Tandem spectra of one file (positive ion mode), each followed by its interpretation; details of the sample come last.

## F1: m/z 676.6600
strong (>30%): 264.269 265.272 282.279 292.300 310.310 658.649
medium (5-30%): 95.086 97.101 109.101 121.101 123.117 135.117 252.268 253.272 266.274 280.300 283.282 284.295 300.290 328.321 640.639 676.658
Cer 44:2;O2, C44H85NO3, [M+H]+; ceramide by its class-specific fragments. RT = 65.1 min.
Assigned peaks: 95.086: C7H11+; 97.101: C7H13+; 109.101: C8H13+; 121.101: C9H13+; 123.117: C9H15+; 135.117: C10H15+; 252.268: C17H34N+; 264.269: C18H34N+; 280.300: C19H38N+; 282.279: C18H36NO+; 284.295: C18H38NO+; 292.300: C20H38N+; 300.290: C18H38NO2+; 310.310: C20H40NO+; 328.321: C20H42NO2+; 640.639: C44H82NO+ loss of 2 H2O; 658.649: C44H84NO2+ loss of H2O; 676.658: C44H86NO3+ precursor

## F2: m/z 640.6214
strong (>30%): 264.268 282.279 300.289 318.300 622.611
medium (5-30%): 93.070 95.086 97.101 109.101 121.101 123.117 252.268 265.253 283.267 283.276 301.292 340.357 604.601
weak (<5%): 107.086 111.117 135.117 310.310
Ion C40H82NO4+, likely [M+H]+ of C40H81NO4; structure open. RT = 61.1 min.
Assigned peaks: 93.070: C7H9+; 95.086: C7H11+; 97.101: C7H13+; 109.101: C8H13+; 121.101: C9H13+; 123.117: C9H15+; 135.117: C10H15+; 252.268: C17H34N+; 264.268: C18H34N+; 265.253: C18H33O+; 282.279: C18H36NO+; 300.289: C18H38NO2+; 318.300: C18H40NO3+; 340.357: C22H46NO+; 604.601: C40H78NO2+ loss of 2 H2O; 622.611: C40H80NO3+ loss of H2O

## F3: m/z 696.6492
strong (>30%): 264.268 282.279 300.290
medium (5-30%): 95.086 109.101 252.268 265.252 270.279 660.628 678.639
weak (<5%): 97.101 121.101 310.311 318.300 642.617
Ion C43H86NO5+, likely [M+H]+ of C43H85NO5; structure open. Class: Sphingolipids. RT = 63.4 min.
Assigned peaks: 95.086: C7H11+; 97.101: C7H13+; 109.101: C8H13+; 252.268: C17H34N+; 264.268: C18H34N+; 265.252: C18H33O+; 270.279: C17H36NO+; 282.279: C18H36NO+; 300.290: C18H38NO2+; 660.628: C43H82NO3+ loss of 2 H2O; 678.639: C43H84NO4+ loss of H2O

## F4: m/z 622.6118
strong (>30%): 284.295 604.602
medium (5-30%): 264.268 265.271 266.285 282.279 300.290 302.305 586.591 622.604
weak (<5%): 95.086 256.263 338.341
Ion C40H80NO3+, likely [M+H]+ of C40H79NO3; structure open. Class: Sphingolipids. RT = 63.1 min.
Assigned peaks: 264.268: C18H34N+; 266.285: C18H36N+; 282.279: C18H36NO+; 284.295: C18H38NO+; 300.290: C18H38NO2+; 302.305: C18H40NO2+; 586.591: C40H76NO+ loss of 2 H2O; 604.602: C40H78NO2+ loss of H2O

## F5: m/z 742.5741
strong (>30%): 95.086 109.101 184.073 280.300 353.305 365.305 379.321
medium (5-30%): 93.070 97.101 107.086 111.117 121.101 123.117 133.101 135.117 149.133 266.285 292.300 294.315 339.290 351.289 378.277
Lipid: PC O-34:3 (C42H80NO7P, [M+H]+). RT = 61.6 min.
Assigned peaks: 93.070: C7H9+; 95.086: C7H11+; 97.101: C7H13+; 107.086: C8H11+; 109.101: C8H13+; 111.117: C8H15+; 121.101: C9H13+; 123.117: C9H15+; 133.101: C10H13+; 135.117: C10H15+; 149.133: C11H17+; 184.073: C5H15NO4P+; 266.285: C18H36N+; 280.300: C19H38N+; 292.300: C20H38N+; 294.315: C20H40N+; 339.290: C21H39O3+; 351.289: C22H39O3+; 353.305: C22H41O3+; 365.305: C23H41O3+; 378.277: C19H41NO4P+; 379.321: C24H43O3+

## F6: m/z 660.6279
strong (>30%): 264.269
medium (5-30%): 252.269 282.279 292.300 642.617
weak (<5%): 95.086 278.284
Lipid: Cer 18:1;O2/25:2 (C43H81NO3, [M+H]+). RT = 64.2 min.
Assigned peaks: 252.269: C17H34N+; 264.269: C18H34N+; 282.279: C18H36NO+; 292.300: C20H38N+; 642.617: C43H80NO2+ loss of H2O

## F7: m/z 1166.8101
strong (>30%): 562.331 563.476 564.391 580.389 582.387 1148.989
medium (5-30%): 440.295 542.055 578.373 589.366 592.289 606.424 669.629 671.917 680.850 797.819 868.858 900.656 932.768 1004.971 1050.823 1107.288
No annotation. RT = 62.7 min

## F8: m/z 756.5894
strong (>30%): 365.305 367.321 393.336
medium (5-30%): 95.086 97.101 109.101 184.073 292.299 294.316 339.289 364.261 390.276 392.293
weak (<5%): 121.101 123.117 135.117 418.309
Ion formula C43H83NO7P+; adduct and structure open. RT = 63.2 min.
Assigned peaks: 95.086: C7H11+; 97.101: C7H13+; 109.101: C8H13+; 121.101: C9H13+; 184.073: C5H15NO4P+; 292.299: C20H38N+; 294.316: C20H40N+; 339.289: C21H39O3+; 364.261: C18H39NO4P+; 365.305: C23H41O3+; 367.321: C23H43O3+; 390.276: C20H41NO4P+; 393.336: C25H45O3+

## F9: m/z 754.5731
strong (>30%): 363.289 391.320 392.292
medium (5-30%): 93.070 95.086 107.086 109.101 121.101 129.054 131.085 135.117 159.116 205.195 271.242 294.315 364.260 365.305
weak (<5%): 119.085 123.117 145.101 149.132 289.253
Ion formula C43H81NO7P+; adduct and structure open. Class: Glycerophospholipids. RT = 61.5 min.
Assigned peaks: 93.070: C7H9+; 95.086: C7H11+; 107.086: C8H11+; 109.101: C8H13+; 119.085: C9H11+; 121.101: C9H13+; 123.117: C9H15+; 129.054: C6H9O3+; 131.085: C10H11+; 135.117: C10H15+; 145.101: C11H13+; 149.132: C11H17+; 159.116: C12H15+; 205.195: C15H25+; 271.242: C20H31+; 289.253: C20H33O+; 294.315: C20H40N+; 363.289: C23H39O3+; 364.260: C18H39NO4P+; 365.305: C23H41O3+; 391.320: C25H43O3+; 392.292: C20H43NO4P+

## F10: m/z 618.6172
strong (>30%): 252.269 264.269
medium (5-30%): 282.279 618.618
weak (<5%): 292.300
Ion formula C41H80NO2+; adduct and structure open. Class: Sphingolipids. RT = 65.0 min.
Assigned peaks: 252.269: C17H34N+; 264.269: C18H34N+; 282.279: C18H36NO+; 618.618: C41H80NO2+ precursor

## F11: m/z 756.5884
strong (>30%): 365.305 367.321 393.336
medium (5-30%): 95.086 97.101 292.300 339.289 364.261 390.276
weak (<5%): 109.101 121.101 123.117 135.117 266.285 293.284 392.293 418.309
Ion formula C43H83NO7P+; adduct and structure open. RT = 62.2 min.
Assigned peaks: 95.086: C7H11+; 97.101: C7H13+; 109.101: C8H13+; 121.101: C9H13+; 292.300: C20H38N+; 339.289: C21H39O3+; 365.305: C23H41O3+; 367.321: C23H43O3+; 390.276: C20H41NO4P+; 393.336: C25H45O3+; 418.309: C22H45NO4P+

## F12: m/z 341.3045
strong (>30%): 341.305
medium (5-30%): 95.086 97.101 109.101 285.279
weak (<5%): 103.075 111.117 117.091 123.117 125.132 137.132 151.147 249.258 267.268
Ion formula C21H41O3+; adduct and structure open. RT = 65.5 min.
Assigned peaks: 95.086: C7H11+; 97.101: C7H13+; 103.075: C5H11O2+; 109.101: C8H13+; 111.117: C8H15+; 117.091: C6H13O2+; 123.117: C9H15+; 125.132: C9H17+; 137.132: C10H17+; 151.147: C11H19+; 249.258: C18H33+ loss of C3H8O3; 267.268: C18H35O+ loss of C3H6O2; 285.279: C18H37O2+ loss of C3H4O; 341.305: C21H41O3+ precursor

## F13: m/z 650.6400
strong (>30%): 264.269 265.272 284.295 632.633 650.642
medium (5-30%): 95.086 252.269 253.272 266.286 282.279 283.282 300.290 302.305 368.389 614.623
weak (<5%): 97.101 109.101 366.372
ceramide; Cer 18:1;O2/24:0; C42H83NO3; [M+H]+. RT = 65.2 min.
Assigned peaks: 95.086: C7H11+; 252.269: C17H34N+; 264.269: C18H34N+; 282.279: C18H36NO+; 284.295: C18H38NO+; 300.290: C18H38NO2+; 302.305: C18H40NO2+; 368.389: C24H50NO+; 614.623: C42H80NO+ loss of 2 H2O; 632.633: C42H82NO2+ loss of H2O; 650.642: C42H84NO3+ precursor

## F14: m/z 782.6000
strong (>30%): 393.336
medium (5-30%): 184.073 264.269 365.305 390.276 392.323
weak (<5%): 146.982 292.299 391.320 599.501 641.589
Ion C45H85NO7P+, likely [M+H]+ of C45H84NO7P; structure open. RT = 62.1 min.
Assigned peaks: 184.073: C5H15NO4P+; 264.269: C18H34N+; 365.305: C23H41O3+; 390.276: C20H41NO4P+; 391.320: C25H43O3+; 393.336: C25H45O3+; 599.501: C39H67O4+

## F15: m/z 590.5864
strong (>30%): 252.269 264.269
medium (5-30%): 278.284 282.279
Lipid: Cer 18:1;O2/21:0 (C39H77NO3, [M+H-H2O]+). RT = 63.3 min.
Assigned peaks: 252.269: C17H34N+; 264.269: C18H34N+; 278.284: C19H36N+; 282.279: C18H36NO+

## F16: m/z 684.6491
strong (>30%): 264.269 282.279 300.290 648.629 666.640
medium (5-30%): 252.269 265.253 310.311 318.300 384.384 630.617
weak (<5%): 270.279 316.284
Ion C42H86NO5+, likely [M+H]+ of C42H85NO5; structure open. RT = 64.2 min.
Assigned peaks: 252.269: C17H34N+; 264.269: C18H34N+; 265.253: C18H33O+; 282.279: C18H36NO+; 300.290: C18H38NO2+; 310.311: C20H40NO+; 318.300: C18H40NO3+; 384.384: C24H50NO2+; 630.617: C42H80NO2+ loss of 3 H2O; 648.629: C42H82NO3+ loss of 2 H2O; 666.640: C42H84NO4+ loss of H2O

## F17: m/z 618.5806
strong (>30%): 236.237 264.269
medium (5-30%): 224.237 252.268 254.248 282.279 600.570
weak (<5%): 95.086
Cer 40:3;O2, C40H75NO3, [M+H]+; ceramide by its class-specific fragments. RT = 61.4 min.
Assigned peaks: 224.237: C15H30N+; 236.237: C16H30N+; 252.268: C17H34N+; 254.248: C16H32NO+; 264.269: C18H34N+; 282.279: C18H36NO+; 600.570: C40H74NO2+ loss of H2O

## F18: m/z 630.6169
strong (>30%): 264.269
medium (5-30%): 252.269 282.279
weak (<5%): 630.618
Ion formula C42H80NO2+; adduct and structure open. Class: Sphingolipids. RT = 64.1 min.
Assigned peaks: 252.269: C17H34N+; 264.269: C18H34N+; 282.279: C18H36NO+; 630.618: C42H80NO2+ precursor

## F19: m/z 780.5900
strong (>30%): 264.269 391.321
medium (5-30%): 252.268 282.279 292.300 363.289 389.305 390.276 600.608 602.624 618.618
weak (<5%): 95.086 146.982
Ion formula C45H83NO7P+; adduct and structure open. RT = 63.1 min.
Assigned peaks: 95.086: C7H11+; 252.268: C17H34N+; 264.269: C18H34N+; 282.279: C18H36NO+; 292.300: C20H38N+; 363.289: C23H39O3+; 389.305: C25H41O3+; 390.276: C20H41NO4P+; 391.321: C25H43O3+; 600.608: C41H78NO+; 602.624: C41H80NO+; 618.618: C41H80NO2+

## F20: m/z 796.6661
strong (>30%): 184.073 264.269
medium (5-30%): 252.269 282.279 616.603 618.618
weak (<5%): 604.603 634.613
Level 3: HexCer 18:1;O2/23:1 | C47H89NO8 | [M+H]+. RT = 62.5 min.
Assigned peaks: 252.269: C17H34N+; 264.269: C18H34N+; 282.279: C18H36NO+; 616.603: C41H78NO2+; 618.618: C41H80NO2+

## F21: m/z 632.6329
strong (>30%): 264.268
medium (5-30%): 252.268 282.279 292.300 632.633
Lipid: Cer 18:1;O2/24:0 (C42H83NO3, [M+H-H2O]+). RT = 65.7 min.
Assigned peaks: 252.268: C17H34N+; 264.268: C18H34N+; 282.279: C18H36NO+; 292.300: C20H38N+; 632.633: C42H82NO2+ precursor

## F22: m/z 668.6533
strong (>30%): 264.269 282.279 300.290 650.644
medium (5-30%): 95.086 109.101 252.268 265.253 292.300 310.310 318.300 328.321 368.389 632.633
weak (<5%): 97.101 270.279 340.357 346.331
Ion C42H86NO4+, likely [M+H]+ of C42H85NO4; structure open. RT = 64.9 min.
Assigned peaks: 95.086: C7H11+; 97.101: C7H13+; 109.101: C8H13+; 252.268: C17H34N+; 264.269: C18H34N+; 265.253: C18H33O+; 282.279: C18H36NO+; 292.300: C20H38N+; 300.290: C18H38NO2+; 310.310: C20H40NO+; 318.300: C18H40NO3+; 328.321: C20H42NO2+; 346.331: C20H44NO3+; 368.389: C24H50NO+; 632.633: C42H82NO2+ loss of 2 H2O; 650.644: C42H84NO3+ loss of H2O

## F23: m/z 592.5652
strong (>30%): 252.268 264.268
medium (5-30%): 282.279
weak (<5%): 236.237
Head-group and chain ions give ceramide: Cer 18:1;O2/20:1, C38H73NO3, [M+H]+. RT = 61.2 min.
Assigned peaks: 236.237: C16H30N+; 252.268: C17H34N+; 264.268: C18H34N+; 282.279: C18H36NO+

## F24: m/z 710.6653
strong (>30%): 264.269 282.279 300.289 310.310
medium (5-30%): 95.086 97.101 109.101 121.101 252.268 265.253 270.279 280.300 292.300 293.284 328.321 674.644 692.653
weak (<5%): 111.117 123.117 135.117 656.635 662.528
Ion formula C44H88NO5+; adduct and structure open. Class: Sphingolipids. RT = 64.3 min.
Assigned peaks: 95.086: C7H11+; 97.101: C7H13+; 109.101: C8H13+; 121.101: C9H13+; 123.117: C9H15+; 252.268: C17H34N+; 264.269: C18H34N+; 265.253: C18H33O+; 270.279: C17H36NO+; 280.300: C19H38N+; 282.279: C18H36NO+; 292.300: C20H38N+; 293.284: C20H37O+; 300.289: C18H38NO2+; 310.310: C20H40NO+; 328.321: C20H42NO2+; 656.635: C44H82NO2+ loss of 3 H2O; 674.644: C44H84NO3+ loss of 2 H2O; 692.653: C44H86NO4+ loss of H2O

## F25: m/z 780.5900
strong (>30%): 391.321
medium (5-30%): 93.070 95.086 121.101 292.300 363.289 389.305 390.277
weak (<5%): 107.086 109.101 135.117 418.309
Ion C45H83NO7P+, likely [M+H]+ of C45H82NO7P; structure open. RT = 62.0 min.
Assigned peaks: 93.070: C7H9+; 95.086: C7H11+; 107.086: C8H11+; 109.101: C8H13+; 121.101: C9H13+; 135.117: C10H15+; 292.300: C20H38N+; 363.289: C23H39O3+; 389.305: C25H41O3+; 390.277: C20H41NO4P+; 391.321: C25H43O3+

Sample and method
Organism: Homo sapiens
Instrument: LTQ Orbitrap Velos
This injection: time: 12 h; treatment: icMERS-CoV infection; method: lipidomics, positive mode, LC-MS/MS, LTQ Orbitrap Velos; extract: MPLEx chloroform/methanol, lipid phase; material: primary human airway epithelial cells
Study: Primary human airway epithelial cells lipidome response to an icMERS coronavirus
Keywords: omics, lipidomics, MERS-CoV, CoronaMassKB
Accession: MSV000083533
